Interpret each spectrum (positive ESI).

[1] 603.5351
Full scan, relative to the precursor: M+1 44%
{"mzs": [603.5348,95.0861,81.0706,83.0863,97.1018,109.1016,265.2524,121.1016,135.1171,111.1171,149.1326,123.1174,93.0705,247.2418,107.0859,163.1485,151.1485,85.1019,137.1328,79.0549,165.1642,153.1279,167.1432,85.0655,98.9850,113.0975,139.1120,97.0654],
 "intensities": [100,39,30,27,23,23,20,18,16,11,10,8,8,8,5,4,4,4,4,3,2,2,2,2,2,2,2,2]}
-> Ion formula C39H71O4+; adduct and structure open. Likely class: Glycerolipids. Confidence 1.00. Observed at 15.9 min. Energy setting: 25.
Peak formulas, by exact mass: 79.0549: C6H7+; 81.0706: C6H9+; 83.0863: C6H11+; 85.0655: C5H9O+; 85.1019: C6H13+; 93.0705: C7H9+; 95.0861: C7H11+; 97.0654: C6H9O+; 97.1018: C7H13+; 107.0859: C8H11+; 109.1016: C8H13+; 111.1171: C8H15+; 113.0975: C7H13O+; 121.1016: C9H13+; 123.1174: C9H15+; 135.1171: C10H15+; 137.1328: C10H17+; 139.1120: C9H15O+; 149.1326: C11H17+; 151.1485: C11H19+; 153.1279: C10H17O+; 163.1485: C12H19+; 165.1642: C12H21+; 167.1432: C11H19O+; 603.5348: C39H71O4+ precursor

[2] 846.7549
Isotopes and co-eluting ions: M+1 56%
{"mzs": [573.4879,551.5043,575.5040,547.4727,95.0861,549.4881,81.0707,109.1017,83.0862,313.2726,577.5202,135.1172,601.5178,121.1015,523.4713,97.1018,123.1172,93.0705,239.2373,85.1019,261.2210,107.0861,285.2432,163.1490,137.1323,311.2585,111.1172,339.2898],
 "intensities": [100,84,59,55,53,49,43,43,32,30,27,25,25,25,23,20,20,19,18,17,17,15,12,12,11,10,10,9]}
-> Lipid: TG 50:3 (C53H96O6, [M+NH4]+). Sum composition; the individual chains are not resolved. Observed at 16.1 min. Energy setting: 25.
Peak formulas, by exact mass: 81.0707: C6H9+; 83.0862: C6H11+; 85.1019: C6H13+; 93.0705: C7H9+; 95.0861: C7H11+; 97.1018: C7H13+; 107.0861: C8H11+; 109.1017: C8H13+; 111.1172: C8H15+; 121.1015: C9H13+; 123.1172: C9H15+; 135.1172: C10H15+; 137.1323: C10H17+; 163.1490: C12H19+; 239.2373: C16H31O+; 285.2432: C17H33O3+; 311.2585: C19H35O3+; 551.5043: C35H67O4+; 577.5202: C37H69O4+

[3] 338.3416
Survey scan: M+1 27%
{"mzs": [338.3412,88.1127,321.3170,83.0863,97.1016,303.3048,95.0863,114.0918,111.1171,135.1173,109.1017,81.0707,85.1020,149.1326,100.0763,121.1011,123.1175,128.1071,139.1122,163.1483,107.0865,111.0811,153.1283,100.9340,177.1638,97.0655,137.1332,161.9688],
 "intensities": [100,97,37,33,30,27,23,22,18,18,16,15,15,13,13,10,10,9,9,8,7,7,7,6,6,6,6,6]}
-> Formula C22H43NO ([M+H]+), rings plus double bonds: 2. No structure assigned. Observed at 15.9 min. Energy setting: 25.
Peak formulas, by exact mass: 81.0707: C6H9+; 83.0863: C6H11+; 85.1020: C6H13+; 88.1127: C5H14N+; 95.0863: C7H11+; 97.0655: C6H9O+; 97.1016: C7H13+; 100.0763: C5H10NO+; 107.0865: C8H11+; 109.1017: C8H13+; 111.0811: C7H11O+; 111.1171: C8H15+; 114.0918: C6H12NO+; 121.1011: C9H13+; 123.1175: C9H15+; 128.1071: C7H14NO+; 135.1173: C10H15+; 137.1332: C10H17+; 139.1122: C9H15O+; 149.1326: C11H17+; 153.1283: C10H17O+; 163.1483: C12H19+; 177.1638: C13H21+; 321.3170: C22H41O+ (loss of NH3); 338.3412: C22H44NO+ precursor

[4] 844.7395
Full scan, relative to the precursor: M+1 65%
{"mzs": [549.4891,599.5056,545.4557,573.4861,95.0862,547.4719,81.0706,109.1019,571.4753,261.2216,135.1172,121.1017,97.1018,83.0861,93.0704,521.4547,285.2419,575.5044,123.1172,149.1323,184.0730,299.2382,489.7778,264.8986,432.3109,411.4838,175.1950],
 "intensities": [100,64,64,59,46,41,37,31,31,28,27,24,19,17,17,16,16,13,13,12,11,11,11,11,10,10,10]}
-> Level 3: TG 50:4 | C53H94O6 | [M+NH4]+. Sum composition; the individual chains are not resolved. Observed at 15.7 min. Energy setting: 25.
Peak formulas, by exact mass: 81.0706: C6H9+; 83.0861: C6H11+; 93.0704: C7H9+; 95.0862: C7H11+; 97.1018: C7H13+; 109.1019: C8H13+; 121.1017: C9H13+; 123.1172: C9H15+; 135.1172: C10H15+; 149.1323: C11H17+; 261.2216: C18H29O+; 299.2382: C21H31O+; 549.4891: C35H65O4+; 571.4753: C37H63O4+; 575.5044: C37H67O4+; 599.5056: C39H67O4+

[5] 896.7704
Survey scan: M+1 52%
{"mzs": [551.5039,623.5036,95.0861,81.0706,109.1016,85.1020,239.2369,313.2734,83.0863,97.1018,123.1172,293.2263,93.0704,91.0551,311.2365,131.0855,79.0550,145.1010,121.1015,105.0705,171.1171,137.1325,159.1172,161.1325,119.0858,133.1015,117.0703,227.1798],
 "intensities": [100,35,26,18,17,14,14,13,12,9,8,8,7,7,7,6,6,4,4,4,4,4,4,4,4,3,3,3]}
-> Lipid: TG 54:6 (C57H98O6, [M+NH4]+). Observed at 16.1 min. Energy setting: 25.
Peak formulas, by exact mass: 79.0550: C6H7+; 81.0706: C6H9+; 83.0863: C6H11+; 85.1020: C6H13+; 91.0551: C7H7+; 93.0704: C7H9+; 95.0861: C7H11+; 97.1018: C7H13+; 105.0705: C8H9+; 109.1016: C8H13+; 121.1015: C9H13+; 123.1172: C9H15+; 131.0855: C10H11+; 137.1325: C10H17+; 145.1010: C11H13+; 171.1171: C13H15+

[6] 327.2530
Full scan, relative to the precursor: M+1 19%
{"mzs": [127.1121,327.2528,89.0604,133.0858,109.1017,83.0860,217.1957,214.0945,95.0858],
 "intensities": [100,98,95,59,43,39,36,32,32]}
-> Ion formula C19H35O4+; adduct and structure open. Confidence 1.00. Observed at 15.7 min. Energy setting: 25.
Peak formulas, by exact mass: 83.0860: C6H11+; 95.0858: C7H11+; 109.1017: C8H13+; 127.1121: C8H15O+; 217.1957: C16H25+; 327.2528: C19H35O4+ precursor

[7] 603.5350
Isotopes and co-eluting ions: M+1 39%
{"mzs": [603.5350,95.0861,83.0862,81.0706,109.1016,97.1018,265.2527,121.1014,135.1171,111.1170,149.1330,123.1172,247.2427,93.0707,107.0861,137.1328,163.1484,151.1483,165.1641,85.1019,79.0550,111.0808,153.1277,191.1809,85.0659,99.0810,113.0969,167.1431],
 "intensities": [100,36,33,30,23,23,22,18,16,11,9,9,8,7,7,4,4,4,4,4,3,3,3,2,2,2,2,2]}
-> Ion formula C39H71O4+; adduct and structure open. Likely class: Glycerolipids. Confidence 1.00. Observed at 16.1 min. Energy setting: 25.
Peak formulas, by exact mass: 79.0550: C6H7+; 81.0706: C6H9+; 83.0862: C6H11+; 85.0659: C5H9O+; 85.1019: C6H13+; 93.0707: C7H9+; 95.0861: C7H11+; 97.1018: C7H13+; 99.0810: C6H11O+; 107.0861: C8H11+; 109.1016: C8H13+; 111.0808: C7H11O+; 111.1170: C8H15+; 113.0969: C7H13O+; 121.1014: C9H13+; 123.1172: C9H15+; 135.1171: C10H15+; 137.1328: C10H17+; 149.1330: C11H17+; 151.1483: C11H19+; 153.1277: C10H17O+; 163.1484: C12H19+; 165.1641: C12H21+; 167.1431: C11H19O+; 191.1809: C14H23+; 247.2427: C18H31+; 603.5350: C39H71O4+ precursor

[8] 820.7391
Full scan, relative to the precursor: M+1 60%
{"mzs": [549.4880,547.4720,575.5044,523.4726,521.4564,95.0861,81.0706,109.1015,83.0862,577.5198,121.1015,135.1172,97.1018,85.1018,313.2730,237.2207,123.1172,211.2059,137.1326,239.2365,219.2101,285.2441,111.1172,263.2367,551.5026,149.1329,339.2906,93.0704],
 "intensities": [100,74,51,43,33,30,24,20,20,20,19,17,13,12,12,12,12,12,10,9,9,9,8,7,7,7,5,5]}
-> [M+NH4]+ of TG 48:2, C51H94O6 (rule-based lipid annotation). Observed at 16.0 min. Energy setting: 25.
Peak formulas, by exact mass: 81.0706: C6H9+; 83.0862: C6H11+; 85.1018: C6H13+; 93.0704: C7H9+; 95.0861: C7H11+; 97.1018: C7H13+; 109.1015: C8H13+; 111.1172: C8H15+; 121.1015: C9H13+; 123.1172: C9H15+; 135.1172: C10H15+; 137.1326: C10H17+; 149.1329: C11H17+; 211.2059: C14H27O+; 285.2441: C17H33O3+; 339.2906: C21H39O3+; 575.5044: C37H67O4+; 577.5198: C37H69O4+

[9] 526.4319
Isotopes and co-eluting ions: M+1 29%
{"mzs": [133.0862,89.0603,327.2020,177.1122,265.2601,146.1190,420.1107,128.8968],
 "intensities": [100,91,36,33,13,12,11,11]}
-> Likely formula C27H56O8 ([M+NH4]+, ion C27H60NO8+). Likely class: Organooxygen compounds. Confidence 0.97. Observed at 15.7 min. Energy setting: 25.
Peak formulas, by exact mass: 327.2020: C14H31O8+
Candidates for C27H56O8 [M+NH4]+, with the chance of each: CCCCCCCCCCCCCOCCOCCOCCOCCOCCOCCOCCO (0.19); CCCCCCCCCCCC(C)OCCOCCOCCOCCOCCOCCOCCO (in silico) (0.10); something else (0.71)

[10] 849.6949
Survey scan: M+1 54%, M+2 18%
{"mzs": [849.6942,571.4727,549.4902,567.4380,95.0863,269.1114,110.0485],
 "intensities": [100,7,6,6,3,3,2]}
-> Ion formula probably C53H94NaO6+. Observed at 15.7 min. Energy setting: 25.
Peak formulas, by exact mass: 95.0863: C7H11+; 549.4902: C35H65O4+; 571.4727: C35H64NaO4+; 849.6942: C53H94NaO6+ precursor

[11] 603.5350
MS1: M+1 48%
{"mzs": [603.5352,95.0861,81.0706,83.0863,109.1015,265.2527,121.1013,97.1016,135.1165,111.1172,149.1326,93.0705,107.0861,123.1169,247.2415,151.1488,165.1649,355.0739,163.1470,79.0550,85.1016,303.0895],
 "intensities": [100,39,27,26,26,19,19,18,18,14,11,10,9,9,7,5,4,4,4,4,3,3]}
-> Ion formula C39H71O4+; adduct and structure open. Likely class: Glycerolipids. Confidence 1.00. Observed at 16.0 min. Energy setting: 25.
Peak formulas, by exact mass: 79.0550: C6H7+; 81.0706: C6H9+; 83.0863: C6H11+; 85.1016: C6H13+; 93.0705: C7H9+; 95.0861: C7H11+; 97.1016: C7H13+; 107.0861: C8H11+; 109.1015: C8H13+; 111.1172: C8H15+; 121.1013: C9H13+; 123.1169: C9H15+; 135.1165: C10H15+; 149.1326: C11H17+; 151.1488: C11H19+; 165.1649: C12H21+; 603.5352: C39H71O4+ precursor

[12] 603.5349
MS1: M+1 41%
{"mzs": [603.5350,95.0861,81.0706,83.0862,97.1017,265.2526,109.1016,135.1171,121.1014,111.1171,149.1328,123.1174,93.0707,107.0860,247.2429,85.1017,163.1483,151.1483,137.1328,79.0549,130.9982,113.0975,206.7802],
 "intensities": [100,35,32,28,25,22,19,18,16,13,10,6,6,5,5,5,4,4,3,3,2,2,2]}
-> Ion formula C39H71O4+; adduct and structure open. Likely class: Glycerolipids. Confidence 1.00. Observed at 15.8 min. Energy setting: 25.
Peak formulas, by exact mass: 79.0549: C6H7+; 81.0706: C6H9+; 83.0862: C6H11+; 85.1017: C6H13+; 93.0707: C7H9+; 95.0861: C7H11+; 97.1017: C7H13+; 107.0860: C8H11+; 109.1016: C8H13+; 111.1171: C8H15+; 113.0975: C7H13O+; 121.1014: C9H13+; 123.1174: C9H15+; 135.1171: C10H15+; 137.1328: C10H17+; 149.1328: C11H17+; 151.1483: C11H19+; 163.1483: C12H19+; 247.2429: C18H31+; 603.5350: C39H71O4+ precursor

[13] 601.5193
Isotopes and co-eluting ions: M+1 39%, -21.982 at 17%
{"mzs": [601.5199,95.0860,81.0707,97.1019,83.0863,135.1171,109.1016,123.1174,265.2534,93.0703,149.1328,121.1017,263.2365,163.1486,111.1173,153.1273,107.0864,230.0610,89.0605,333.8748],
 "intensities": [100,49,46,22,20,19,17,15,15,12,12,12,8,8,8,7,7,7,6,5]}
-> Ion formula C39H69O4+; adduct and structure open. Likely class: Glycerolipids. Confidence 1.00. Observed at 15.8 min. Energy setting: 25.
Peak formulas, by exact mass: 81.0707: C6H9+; 83.0863: C6H11+; 93.0703: C7H9+; 95.0860: C7H11+; 97.1019: C7H13+; 107.0864: C8H11+; 109.1016: C8H13+; 111.1173: C8H15+; 121.1017: C9H13+; 123.1174: C9H15+; 135.1171: C10H15+; 149.1328: C11H17+; 153.1273: C10H17O+; 163.1486: C12H19+; 265.2534: C18H33O+; 601.5199: C39H69O4+ precursor

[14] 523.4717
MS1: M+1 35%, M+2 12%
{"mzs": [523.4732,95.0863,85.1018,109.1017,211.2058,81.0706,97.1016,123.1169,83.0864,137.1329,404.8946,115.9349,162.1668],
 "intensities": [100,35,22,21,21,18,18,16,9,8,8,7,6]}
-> Ion formula probably C33H63O4+. Confidence 0.66. Observed at 15.9 min. Energy setting: 25.
Peak formulas, by exact mass: 81.0706: C6H9+; 83.0864: C6H11+; 85.1018: C6H13+; 95.0863: C7H11+; 97.1016: C7H13+; 109.1017: C8H13+; 123.1169: C9H15+; 137.1329: C10H17+; 211.2058: C14H27O+; 523.4732: C33H63O4+ precursor

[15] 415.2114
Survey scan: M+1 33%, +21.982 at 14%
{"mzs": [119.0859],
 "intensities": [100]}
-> Ion formula C24H31O6+; adduct and structure open. Confidence 0.92. Observed at 15.8 min. Energy setting: 25.
Peak formulas, by exact mass: 119.0859: C9H11+
Candidates, with the chance of each: Schizandrin, COc1cc2c(c(OC)c1OC)-c1c(cc(OC)c(OC)c1OC)CC(C)(O)C(C)C2 as [M+H-H2O]+ (0.30); Dimethyldibenzylidene sorbitol, Cc1ccc(C2OC3COC(c4ccc(C)c(C)c4)OC3C(C(O)CO)O2)cc1C as [M+H]+ (0.05); CCc1ccc(C2OC3COC(c4ccc(CC)cc4)OC3C(C(O)CO)O2)cc1 as [M+H]+ (0.04); something else (0.61)

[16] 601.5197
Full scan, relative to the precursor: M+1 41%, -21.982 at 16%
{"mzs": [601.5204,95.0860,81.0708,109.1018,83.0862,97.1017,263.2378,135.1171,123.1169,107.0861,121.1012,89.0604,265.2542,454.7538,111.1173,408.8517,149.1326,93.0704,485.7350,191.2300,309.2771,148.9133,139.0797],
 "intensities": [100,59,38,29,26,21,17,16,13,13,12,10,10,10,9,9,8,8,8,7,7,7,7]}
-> Likely formula C39H70O5 ([M+H-H2O]+, ion C39H69O4+). Likely class: Glycerolipids. Confidence 0.90. Observed at 16.0 min. Energy setting: 25.
Peak formulas, by exact mass: 81.0708: C6H9+; 83.0862: C6H11+; 93.0704: C7H9+; 95.0860: C7H11+; 97.1017: C7H13+; 107.0861: C8H11+; 109.1018: C8H13+; 111.1173: C8H15+; 121.1012: C9H13+; 123.1169: C9H15+; 135.1171: C10H15+; 149.1326: C11H17+; 263.2378: C18H31O+; 265.2542: C18H33O+; 601.5204: C39H69O4+ precursor

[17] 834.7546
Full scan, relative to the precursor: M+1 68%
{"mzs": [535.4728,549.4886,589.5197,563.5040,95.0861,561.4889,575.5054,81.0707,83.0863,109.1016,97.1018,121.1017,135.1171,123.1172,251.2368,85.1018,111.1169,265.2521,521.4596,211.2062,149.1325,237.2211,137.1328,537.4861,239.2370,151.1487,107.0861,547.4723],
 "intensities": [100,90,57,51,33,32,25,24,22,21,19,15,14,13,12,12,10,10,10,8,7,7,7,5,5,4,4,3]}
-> Level 3: TG 49:2 | C52H96O6 | [M+NH4]+. Only the total of carbons and double bonds is known. Observed at 16.1 min. Energy setting: 25.
Peak formulas, by exact mass: 81.0707: C6H9+; 83.0863: C6H11+; 85.1018: C6H13+; 95.0861: C7H11+; 97.1018: C7H13+; 109.1016: C8H13+; 111.1169: C8H15+; 121.1017: C9H13+; 123.1172: C9H15+; 135.1171: C10H15+; 137.1328: C10H17+; 149.1325: C11H17+; 151.1487: C11H19+; 211.2062: C14H27O+; 521.4596: C33H61O4+; 535.4728: C34H63O4+; 549.4886: C35H65O4+; 561.4889: C36H65O4+; 575.5054: C37H67O4+

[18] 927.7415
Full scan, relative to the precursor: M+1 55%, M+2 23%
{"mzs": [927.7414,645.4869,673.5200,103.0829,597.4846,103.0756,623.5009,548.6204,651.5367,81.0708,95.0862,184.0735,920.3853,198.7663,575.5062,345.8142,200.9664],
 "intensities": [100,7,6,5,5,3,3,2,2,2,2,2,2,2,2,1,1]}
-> Likely formula C59H100O6 ([M+Na]+, ion C59H100NaO6+). Likely class: Glycerolipids. Confidence 0.92. Observed at 15.9 min. Energy setting: 25.
Peak formulas, by exact mass: 81.0708: C6H9+; 95.0862: C7H11+; 103.0756: C5H11O2+; 184.0735: C9H12O4+•; 575.5062: C37H67O4+; 645.4869: C41H66NaO4+; 927.7414: C59H100NaO6+ precursor

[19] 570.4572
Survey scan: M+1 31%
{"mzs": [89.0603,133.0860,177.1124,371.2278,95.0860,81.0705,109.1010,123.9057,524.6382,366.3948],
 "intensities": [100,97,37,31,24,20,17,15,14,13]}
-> Likely formula C29H60O9 ([M+NH4]+, ion C29H64NO9+). Likely class: Organooxygen compounds. Confidence 0.92. Observed at 15.8 min. Energy setting: 25.
Peak formulas, by exact mass: 81.0705: C6H9+; 89.0603: C4H9O2+; 95.0860: C7H11+; 109.1010: C8H13+; 133.0860: C6H13O3+; 177.1124: C8H17O4+
Candidates for C29H60O9 [M+NH4]+, with the chance of each: CCCCCCCCCCCC(C)OCCOCCOCCOCCOCCOCCOCCOCCO (0.26); CCCCCCCCCCCCCOCCOCCOCCOCCOCCOCCOCCOCCO (0.14); CCCCCCCCCCC(CC)OCCOCCOCCOCCOCCOCCOCCOCCO (in silico) (0.04); CCCCCCC(CCCCCC)OCCOCCOCCOCCOCCOCCOCCOCCO (in silico) (0.03); something else (0.53)

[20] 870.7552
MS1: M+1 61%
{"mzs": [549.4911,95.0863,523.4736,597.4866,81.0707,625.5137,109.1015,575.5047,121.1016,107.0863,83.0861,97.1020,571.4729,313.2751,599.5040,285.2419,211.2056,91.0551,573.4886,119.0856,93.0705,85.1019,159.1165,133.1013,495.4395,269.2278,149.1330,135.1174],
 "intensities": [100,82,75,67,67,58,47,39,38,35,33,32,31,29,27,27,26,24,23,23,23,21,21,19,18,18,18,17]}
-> triacylglycerol; TG 52:5; C55H96O6; [M+NH4]+. Sum composition; the individual chains are not resolved. Observed at 15.8 min. Energy setting: 25.
Peak formulas, by exact mass: 81.0707: C6H9+; 83.0861: C6H11+; 85.1019: C6H13+; 91.0551: C7H7+; 93.0705: C7H9+; 95.0863: C7H11+; 97.1020: C7H13+; 107.0863: C8H11+; 109.1015: C8H13+; 119.0856: C9H11+; 121.1016: C9H13+; 133.1013: C10H13+; 135.1174: C10H15+; 149.1330: C11H17+; 269.2278: C20H29+; 313.2751: C19H37O3+; 523.4736: C33H63O4+; 549.4911: C35H65O4+; 571.4729: C37H63O4+; 573.4886: C37H65O4+; 575.5047: C37H67O4+

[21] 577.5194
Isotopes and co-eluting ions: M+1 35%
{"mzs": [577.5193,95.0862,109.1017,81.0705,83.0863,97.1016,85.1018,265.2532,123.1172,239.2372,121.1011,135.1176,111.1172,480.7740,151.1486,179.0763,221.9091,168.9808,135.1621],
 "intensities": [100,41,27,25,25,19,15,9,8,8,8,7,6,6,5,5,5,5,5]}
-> Ion formula C37H69O4+; adduct and structure open. Likely class: Glycerolipids. Confidence 1.00. Observed at 16.0 min. Energy setting: 25.
Peak formulas, by exact mass: 81.0705: C6H9+; 83.0863: C6H11+; 85.1018: C6H13+; 95.0862: C7H11+; 97.1016: C7H13+; 109.1017: C8H13+; 111.1172: C8H15+; 121.1011: C9H13+; 123.1172: C9H15+; 135.1176: C10H15+; 151.1486: C11H19+; 239.2372: C16H31O+; 265.2532: C18H33O+; 577.5193: C37H69O4+ precursor

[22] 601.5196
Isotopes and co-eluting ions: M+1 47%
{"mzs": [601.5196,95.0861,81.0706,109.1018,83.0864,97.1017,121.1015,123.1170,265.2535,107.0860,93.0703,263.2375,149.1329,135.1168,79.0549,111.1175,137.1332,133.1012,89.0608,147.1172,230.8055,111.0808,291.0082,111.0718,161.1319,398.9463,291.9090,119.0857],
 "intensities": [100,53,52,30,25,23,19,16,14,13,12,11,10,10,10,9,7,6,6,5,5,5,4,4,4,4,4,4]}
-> Ion formula C39H69O4+; adduct and structure open. Likely class: Glycerolipids. Confidence 1.00. Observed at 15.7 min. Energy setting: 25.
Peak formulas, by exact mass: 79.0549: C6H7+; 81.0706: C6H9+; 83.0864: C6H11+; 93.0703: C7H9+; 95.0861: C7H11+; 97.1017: C7H13+; 107.0860: C8H11+; 109.1018: C8H13+; 111.0808: C7H11O+; 111.1175: C8H15+; 119.0857: C9H11+; 121.1015: C9H13+; 123.1170: C9H15+; 133.1012: C10H13+; 135.1168: C10H15+; 137.1332: C10H17+; 147.1172: C11H15+; 149.1329: C11H17+; 263.2375: C18H31O+; 265.2535: C18H33O+; 601.5196: C39H69O4+ precursor

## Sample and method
Organism: Homo sapiens
Mass spectrometer: Thermo Q Exactive Orbitrap
Material: renal cancer cells
Method: positive ion mode
Medium: DMEM with 10% fetal bovine serum
Genotype: STBD1 knockdown (shSTBD1)
Extract: methanol-chloroform lipid extraction
Strain: RCC4
Title: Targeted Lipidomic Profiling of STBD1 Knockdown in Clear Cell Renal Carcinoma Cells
